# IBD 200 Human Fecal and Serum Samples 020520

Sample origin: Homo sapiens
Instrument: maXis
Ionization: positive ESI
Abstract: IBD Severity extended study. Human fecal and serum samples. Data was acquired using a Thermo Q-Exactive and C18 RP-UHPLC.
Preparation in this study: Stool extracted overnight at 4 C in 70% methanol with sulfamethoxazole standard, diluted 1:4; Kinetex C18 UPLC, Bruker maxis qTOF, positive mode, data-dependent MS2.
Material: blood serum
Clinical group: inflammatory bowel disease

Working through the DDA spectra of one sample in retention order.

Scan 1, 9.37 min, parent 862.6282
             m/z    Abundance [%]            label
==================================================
        184.0751                5
        252.2727                3
        264.2702               60
        265.2727               14
        282.2810               10
        283.2849                3
        490.4993                5      C33H64NO+
        502.4982               18      C34H64NO+
        503.4993                8
        520.5081              100     C34H66NO2+
        521.5114               40
        522.5182                7
        603.5309                5
        682.5566                3
        808.5820                4
        844.6104               18
        845.6119               10
        846.6156                4
Result: Lipid Hex2Cer 18:1;O2/16:0 (C46H87NO13, [M+H]+), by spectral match. Double-bond positions are not determined.

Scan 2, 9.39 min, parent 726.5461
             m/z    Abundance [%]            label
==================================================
        109.1022                4
        121.1018                4         C9H13+
        184.0743               90     C5H15NO4P+
        185.0768                5
        263.2381                4       C18H31O+
        305.2867                4
        307.3015                4
        337.2740              100      C21H37O3+
        338.2789               19
        339.2836               10
        390.2742               12    C20H41NO4P+
        392.2917               14    C20H43NO4P+
        460.2839                4
        523.4674                4
        585.5240                9      C39H69O3+
        586.5301                5    C35H73NO3P+
        587.5359                8      C39H71O3+
        664.4663                4
Result: Composition C41H77NO7P+; not identified further. Class: Glycerophospholipids.

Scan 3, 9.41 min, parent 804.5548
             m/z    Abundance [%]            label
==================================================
         86.0983                5
        146.9831               15       C4H4O4P+
        184.0748              100      C12H10NO+
        185.0769                5
        599.4996                3
        621.4851               23
        622.4885               10
        623.4916                4
        625.5159                9
        626.5205                3
        745.4757               21 C41H71NaO8P+ loss of C3H9N
        746.4805               11  C41H72NaO8P+•
        747.4863                4
        749.5059                9 C41H75NaO8P+ loss of C3H5N
        750.5095                4
        804.5484               34 C44H80NNaO8P+ precursor
Result: Composition C44H80NNaO8P+; not identified further. Class: Glycerophospholipids.

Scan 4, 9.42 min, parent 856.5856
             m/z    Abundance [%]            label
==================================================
         86.0994               13
        133.0861                8
        146.9833               13       C4H4O4P+
        184.0744               62      C12H10NO+
        520.5024               10
        651.5382               10
        671.5201                6
        673.5115               60
        674.5186               24
        675.5256                8
        745.4680                6 C40H69NNaO8P+•
        795.4855                8
        797.5058               61 C45H75NaO8P+ loss of C3H9N
        798.5100               31
        799.5142               12
        800.5140                8
        854.5590               16
        856.5776              100 C48H84NNaO8P+ precursor
Result: Composition C48H84NNaO8P+; not identified further. Class: Glycerophospholipids.

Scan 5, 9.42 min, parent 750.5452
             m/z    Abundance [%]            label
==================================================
         89.0618               12
        103.0778                9
        147.1012                8       C7H15O3+
        164.0090               11
        184.0745              100      C12H10NO+
        185.0800               11
        359.2597               29
        360.2645               14
        361.2728               19      C23H37O3+
        364.2615                9
        387.2892               17      C25H39O3+
        390.2761                9    C20H41NO4P+
        392.2936                9
        609.5188               11
        611.5376               25      C41H71O3+
        612.5468               12
        613.5581               10      C41H73O3+
        750.5371                7 C43H77NO7P+ precursor
Result: Composition C43H77NO7P+; not identified further.

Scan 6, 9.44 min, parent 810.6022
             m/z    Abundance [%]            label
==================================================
         86.0981                3
        146.9833                8       C4H4O4P+
        184.0749              100      C12H10NO+
        185.0780                6
        603.5327                3
        623.4945                2
        625.5157                8
        626.5173                3
        749.5062               11
        750.5099                6
        806.5588                4
        807.5651                4
        808.5797               22
        810.5923                8 C46H85NO8P+ precursor
Result: C46H85NO8P+; most likely C46H84NO8P as [M+H]+. No structure assigned. Class: Glycerophospholipids.

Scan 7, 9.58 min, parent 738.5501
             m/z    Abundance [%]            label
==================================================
         89.0620                3
        133.0882                3
        184.0745              100      C12H10NO+
        185.0731                5
        186.0799                3
        203.1764                3
        361.2725               14      C23H37O3+
        362.2783                2
        378.2722                3
        597.4839                3
        601.5114                2
        738.5482               21 C42H77NO7P+ precursor
Result: ether phosphatidylcholine; PC O-34:5; C42H76NO7P; [M+H]+.

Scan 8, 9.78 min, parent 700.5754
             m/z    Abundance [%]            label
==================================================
        184.0746               42
        236.2374                4       C16H30N+
        252.2708                9
        253.2730                3
        256.2636                4      C16H34NO+
        264.2696              100       C18H34N+
        265.2723               24
        282.2807               10      C18H36NO+
        283.2833                3
        490.4934                3
        502.4977               10      C34H64NO+
        503.5013                3
        504.5123                3
        505.5113                3
        520.5069               27     C34H66NO2+
        521.5107                8
        682.5635               11 C40H76NO7+ loss of H2O
        683.5629                5
Result: Fragments are those of a hexosylceramide. Mass fits HexCer 18:1;O2/16:0, C40H77NO8, as [M+H]+.

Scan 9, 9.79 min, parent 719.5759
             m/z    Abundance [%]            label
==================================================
        184.0751              100      C12H10NO+
        185.0788                4
        556.5165                2
        719.5707                6 C39H80N2O7P+ precursor
Result: C39H80N2O7P+; most likely C39H79N2O7P as [M+H]+. No structure assigned.

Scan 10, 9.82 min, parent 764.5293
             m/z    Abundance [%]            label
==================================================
        125.0012                3
        133.1005                2
        184.0745              100      C12H10NO+
        185.0789                9
        186.0784                2
        203.1779                4
        330.2793                5      C22H36NO+
        341.3060               30      C21H41O3+
        342.3103                5
        361.2712                2
        623.5002                5
        624.5055                2
        627.5324               89      C41H71O4+
        628.5366               30
        629.5320                3
        760.5884                2
        761.5853                6
Result: Composition C43H75NO8P+; not identified further. Class: Glycerophospholipids.

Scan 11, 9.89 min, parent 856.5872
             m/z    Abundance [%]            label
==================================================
         89.0624                8
        133.0867                7
        146.9838                7       C4H4O4P+
        147.1050                6
        184.0744              100
        185.0762                7
        305.9856               13
        439.2363                7
        526.3283                6    C28H49NO6P+
        599.5034                9      C39H67O4+
        673.5086               10
        674.5121                7
        797.5064               12 C47H74O8P+ loss of C3H9N
        799.5228               10 C47H76O8P+ loss of C3H7N
        853.6542                6
        854.4555               12
        854.5587               18
        856.5753               24 C50H83NO8P+ precursor
Result: C50H83NO8P+; most likely C50H82NO8P as [M+H]+. No structure assigned. Class: Glycerophospholipids.

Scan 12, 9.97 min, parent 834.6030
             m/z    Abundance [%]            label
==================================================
        146.9827                7
        184.0750              100      C12H10NO+
        185.0780                6
        627.5265                2
        647.5055                6
        648.5014                4
        649.5156                7
        650.5238                3
        771.4904                7
        772.4920                4
        773.5079               10
        774.5166                6
        780.5448                8
        781.5515                4
        830.5609               12
        831.5713                7
        832.5776               18
        834.5944               18 C48H85NO8P+ precursor
Result: Lipid PC 40:6 (C48H84NO8P, [M+H]+); chains and positions are not fixed.

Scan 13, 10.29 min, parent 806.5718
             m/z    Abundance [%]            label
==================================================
        184.0746              100      C12H10NO+
        185.0789                4
        804.5466                4
        806.5627                3 C46H81NO8P+ precursor
Result: Lipid: PC 38:6 (C46H80NO8P, [M+H]+).

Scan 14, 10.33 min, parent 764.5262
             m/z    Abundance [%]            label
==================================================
         86.0984                2
        125.0020                3
        184.0745              100      C12H10NO+
        185.0782               25
        186.0793               12
        623.5017                5      C41H67O4+
        624.5023                4
        760.5739                6
        761.5764                5
Result: Composition C43H75NO8P+; not identified further. Class: Glycerophospholipids.

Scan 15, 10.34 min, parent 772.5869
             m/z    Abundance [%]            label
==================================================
        169.0372                2
        178.9989                3
        184.0743              100     C5H15NO4P+
        185.0780                7
        207.1511                2
        385.2745                9      C25H37O3+
        518.3994                2
        598.4888                3
        628.5341                2
        635.5395                3
        759.5640                3
        769.5561                3
        769.6185                7
        769.6623               10
        770.4573                2
        770.6557               10
        772.5775                5 C43H83NO8P+ precursor
Result: Composition C43H83NO8P+; not identified further. Class: Glycerophospholipids.

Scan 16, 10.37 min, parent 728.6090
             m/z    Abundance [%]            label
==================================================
        184.0739              100
        236.2403               13
        264.2709               45
        282.2784                8      C18H36NO+
        283.2851                6
        295.1525                5      C16H23O5+
        337.2713                5      C21H37O3+
        339.2961                7
        478.3322                5
        548.5396               11     C36H70NO2+
        685.4445               24
        710.5881                6 C42H80NO7+ loss of H2O
        711.5994                8
        725.5622               14
        726.5611                6
        726.6217                9
        726.7053                5
        728.6156                9
Result: Head-group and chain ions give hexosylceramide: HexCer 18:1;O2/18:0, C42H81NO8, [M+H]+.

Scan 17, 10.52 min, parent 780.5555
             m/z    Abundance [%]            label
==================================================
         86.0981                9
        146.9832               50       C4H4O4P+
        184.0745               42      C12H10NO+
        185.0794                2
        466.2375                2
        524.3073                2
        575.5024               22
        576.5052               11
        577.5093                2
        597.4822               58
        598.4855               23
        599.4918                6
        721.4739               62 C39H71NaO8P+ loss of C3H9N
        722.4792               24
        722.5484                2
        723.4822                8
        724.4830                2
        780.5466              100 C42H80NNaO8P+ precursor
Result: Composition C42H80NNaO8P+; not identified further. Class: Glycerophospholipids.

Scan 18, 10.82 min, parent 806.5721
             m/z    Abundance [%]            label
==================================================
        184.0747              100      C12H10NO+
        185.0785                3
        186.0797                2
        506.3647                2
        745.4731                3
        748.4832                3
        749.5107                6 C43H74O8P+ loss of C3H7N
        780.5500                7 C44H79NO8P+ loss of C2H2
        781.5485                4
        803.4333                2
        803.6727                2
        804.5430               10
        806.5649               14 C46H81NO8P+ precursor
Result: Level 3: PC 38:6 | C46H80NO8P | [M+H]+.

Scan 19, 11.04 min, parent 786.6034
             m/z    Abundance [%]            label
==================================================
        146.9825               13
        184.0737              100     C5H15NO4P+
        185.0769                7
        576.5013                2
        577.4942                3
        578.5188                3
        598.4865                3
        599.4949               14
        600.4944                7
        601.4887                2
        722.4779                2
        723.4760               11
        724.4852                9
        725.5049                2
        782.5555               23
        783.5620               16
        783.6512                5
        784.5729                7
Result: Composition C44H85NO8P+; not identified further. Class: Glycerophospholipids.

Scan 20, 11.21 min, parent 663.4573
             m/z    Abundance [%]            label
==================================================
        163.0766                3
        221.0790                4
        243.0711                3
        264.2681                6
        295.1489                3
        383.1362                6
        384.1371                3
        439.1993               23
        440.2030                8
        495.2627              100     C30H40O4P+
        496.2623               37
        497.2631                4
        551.3227               86
        552.2758                3
        552.3259               39
        607.3840               45
        608.3862               33
        609.3920                5
Result: Neutral formula C42H63O4P ([M+H]+); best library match Tris(2,4-di-tert-butylphenyl)phosphate, SMILES CC(C)(C)c1ccc(OP(=O)(Oc2ccc(C(C)(C)C)cc2C(C)(C)C)Oc2ccc(C(C)(C)C)cc2C(C)(C)C)c(C(C)(C)C)c1.

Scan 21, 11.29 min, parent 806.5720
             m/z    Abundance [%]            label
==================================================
         64.9784                4
         86.0950                3
        125.0023                3
        146.9819               15
        184.0419                4
        184.0738              100     C5H15NO4P+
        621.4762                3
        623.4926                4
        624.4976                7
        625.5143                5
        626.5200                5
        745.4686                5
        747.4863                7
        748.4877                4 C42H71NO8P+ loss of C4H10
        749.4989                9
        773.5089                3
        804.5382                5
        806.5695               13 C46H81NO8P+ precursor
Result: C46H81NO8P+; most likely C46H80NO8P as [M+H]+. No structure assigned. Class: Glycerophospholipids.

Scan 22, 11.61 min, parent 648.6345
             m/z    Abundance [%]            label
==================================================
        137.0580                5
        252.2626               10
        264.2682              100       C18H34N+
        265.2711               19
        282.2762               24
        473.1970                3
        612.6014                6
        630.5995                4
        631.6136                3
        645.5027                3
        645.5965                4
        646.3333                3
        646.6096                3
Result: Head-group and chain ions give ceramide: Cer 18:1;O2/24:1, C42H81NO3, [M+H]+.

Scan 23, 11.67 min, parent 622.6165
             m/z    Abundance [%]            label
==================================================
        236.2406               16
        238.1119                8
        252.2694                9       C17H34N+
        264.2678              100       C18H34N+
        265.2683               18
        267.1183                9
        277.1363                9
        282.2799               12      C18H36NO+
        283.2758               15
        351.9551               12
        393.9583               11
        415.9638               11
        475.9899               12
        477.9826               25
        540.0025               40
        558.0089               11
        604.5938                9
        619.4094                9
Result: ceramide; Cer 18:1;O2/22:0; C40H79NO3; [M+H]+.

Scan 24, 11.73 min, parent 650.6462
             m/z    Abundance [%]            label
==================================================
        123.0391                6
        222.1163                4
        249.1117                4
        251.1223                4
        252.2675               12       C17H34N+
        262.2553                7
        264.2676              100       C18H34N+
        265.2706               20
        282.2771               22      C18H36NO+
        283.2845                4
        323.1411                4
        335.1490                4
        351.1760                5
        393.2212                5
        415.1891                4
        423.2315                5
        632.6131                5
        647.4387                4
Result: Fragments are those of a ceramide. Mass fits Cer 18:1;O2/24:0, C42H83NO3, as [M+H]+.

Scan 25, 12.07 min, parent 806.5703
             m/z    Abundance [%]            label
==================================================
         86.0979                3
        146.9823               14
        184.0732              100     C5H15NO4P+
        185.0776                3
        603.5244                2
        621.4755                2
        623.4904                6
        624.4973                4
        625.5085                5
        626.5092                3
        747.4840                9
        748.4872                5 C42H71NO8P+ loss of C4H10
        749.5020                6
        750.5065                3
        804.5495                3
Result: C46H81NO8P+; most likely C46H80NO8P as [M+H]+. No structure assigned. Class: Glycerophospholipids.

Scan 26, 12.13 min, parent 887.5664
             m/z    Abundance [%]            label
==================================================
        267.2649                4
        269.2268                5        C20H29+
        283.0180               18
        341.3021               27
        342.3091               14
        625.5096                6
        626.5007                4
        627.5269              100
        628.5306               56
        629.5384               31
        630.5477                6
        721.4798                4
        780.5364               15
        781.5458                7
        782.5526                6
        783.5648                4
        883.5194                5
        885.5266                6
Result: C47H84O13P+; most likely C47H83O13P as [M+H]+. No structure assigned.
